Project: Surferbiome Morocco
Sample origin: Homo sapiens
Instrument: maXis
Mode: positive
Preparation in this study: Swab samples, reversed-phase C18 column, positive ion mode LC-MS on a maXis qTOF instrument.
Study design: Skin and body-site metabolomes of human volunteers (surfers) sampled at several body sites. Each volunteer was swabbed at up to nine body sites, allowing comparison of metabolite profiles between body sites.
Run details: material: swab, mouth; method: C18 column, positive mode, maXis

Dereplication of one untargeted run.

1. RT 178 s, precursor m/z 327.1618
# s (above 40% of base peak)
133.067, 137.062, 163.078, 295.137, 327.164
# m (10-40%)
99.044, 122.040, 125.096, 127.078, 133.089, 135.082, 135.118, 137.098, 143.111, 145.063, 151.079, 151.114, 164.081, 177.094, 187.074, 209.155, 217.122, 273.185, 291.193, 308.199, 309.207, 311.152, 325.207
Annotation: Composition C20H23O4+; not identified further.
Chance of each structure for C20H26O6 [M+H-2H2O]+: Secoisolariciresinol, COc1cc(CC(CO)C(CO)Cc2ccc(O)c(OC)c2)ccc1O 0.24 | other 0.76

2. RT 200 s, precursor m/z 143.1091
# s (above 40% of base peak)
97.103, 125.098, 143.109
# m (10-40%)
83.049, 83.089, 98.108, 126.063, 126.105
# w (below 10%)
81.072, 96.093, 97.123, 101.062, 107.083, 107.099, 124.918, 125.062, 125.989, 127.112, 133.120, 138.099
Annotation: Likely formula C8H14O2 ([M+H]+, ion C8H15O2+). Likely class: Lactones.
Chance of each structure for C8H14O2 [M+H]+: CCCC1CCCC(=O)O1 0.20 | gamma-Octanolactone, CCCCC1CCC(=O)O1 0.12 | other 0.68

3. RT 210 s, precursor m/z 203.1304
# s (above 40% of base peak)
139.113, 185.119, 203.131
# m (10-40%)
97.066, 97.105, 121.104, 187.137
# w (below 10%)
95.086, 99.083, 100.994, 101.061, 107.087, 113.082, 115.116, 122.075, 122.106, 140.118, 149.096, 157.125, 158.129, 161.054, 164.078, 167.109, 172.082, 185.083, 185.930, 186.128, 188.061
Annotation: Likely formula C10H18O4 ([M+H]+, ion C10H19O4+). Likely class: Fatty Acyls.
Chance of each structure for C10H18O4 [M+H]+: Sebacic acid, O=C(O)CCCCCCCCC(=O)O 0.48 | other 0.52

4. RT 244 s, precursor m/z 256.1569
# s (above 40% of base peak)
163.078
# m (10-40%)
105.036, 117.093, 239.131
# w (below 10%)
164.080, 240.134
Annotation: Likely formula C13H18O4 ([M+NH4]+, ion C13H22NO4+). Likely class: Benzene and substituted derivatives.
Chance of each structure for C13H18O4 [M+NH4]+: 1-(2-hydroxypropoxy)propan-2-yl benzoate, CC(O)COCC(C)OC(=O)c1ccccc1 0.28 | 1-(1-hydroxypropan-2-yloxy)propan-2-yl benzoate, CC(CO)OCC(C)OC(=O)c1ccccc1 0.09 | 2-(2-hydroxypropoxy)propyl benzoate, CC(O)COC(C)COC(=O)c1ccccc1 0.07 | 2-(1-hydroxypropan-2-yloxy)propyl benzoate, CC(CO)OC(C)COC(=O)c1ccccc1 0.03 | other 0.53

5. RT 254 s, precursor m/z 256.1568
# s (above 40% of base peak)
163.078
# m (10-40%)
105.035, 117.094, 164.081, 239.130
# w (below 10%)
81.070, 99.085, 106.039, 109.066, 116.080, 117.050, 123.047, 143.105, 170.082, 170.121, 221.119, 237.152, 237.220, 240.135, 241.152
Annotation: Likely formula C13H18O4 ([M+NH4]+, ion C13H22NO4+). Likely class: Benzene and substituted derivatives.

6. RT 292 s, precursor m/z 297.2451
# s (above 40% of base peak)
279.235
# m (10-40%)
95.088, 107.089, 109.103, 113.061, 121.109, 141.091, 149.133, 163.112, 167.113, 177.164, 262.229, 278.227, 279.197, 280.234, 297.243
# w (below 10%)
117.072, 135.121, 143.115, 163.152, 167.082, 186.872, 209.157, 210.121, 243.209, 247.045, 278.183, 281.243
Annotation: Composition C18H33O3+; not identified further.

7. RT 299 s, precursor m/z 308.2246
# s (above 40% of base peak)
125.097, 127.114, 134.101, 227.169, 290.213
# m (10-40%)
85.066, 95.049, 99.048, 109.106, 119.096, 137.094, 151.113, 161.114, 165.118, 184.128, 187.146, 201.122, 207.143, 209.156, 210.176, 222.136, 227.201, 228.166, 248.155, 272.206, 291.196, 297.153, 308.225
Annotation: Tentative composition C18H30NO3+.

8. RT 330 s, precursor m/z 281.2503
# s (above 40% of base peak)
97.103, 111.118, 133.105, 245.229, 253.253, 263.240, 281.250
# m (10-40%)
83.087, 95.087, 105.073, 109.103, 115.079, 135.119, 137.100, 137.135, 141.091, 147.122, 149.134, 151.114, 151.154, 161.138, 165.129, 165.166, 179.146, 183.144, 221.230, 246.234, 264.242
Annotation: Composition C18H33O2+; not identified further.
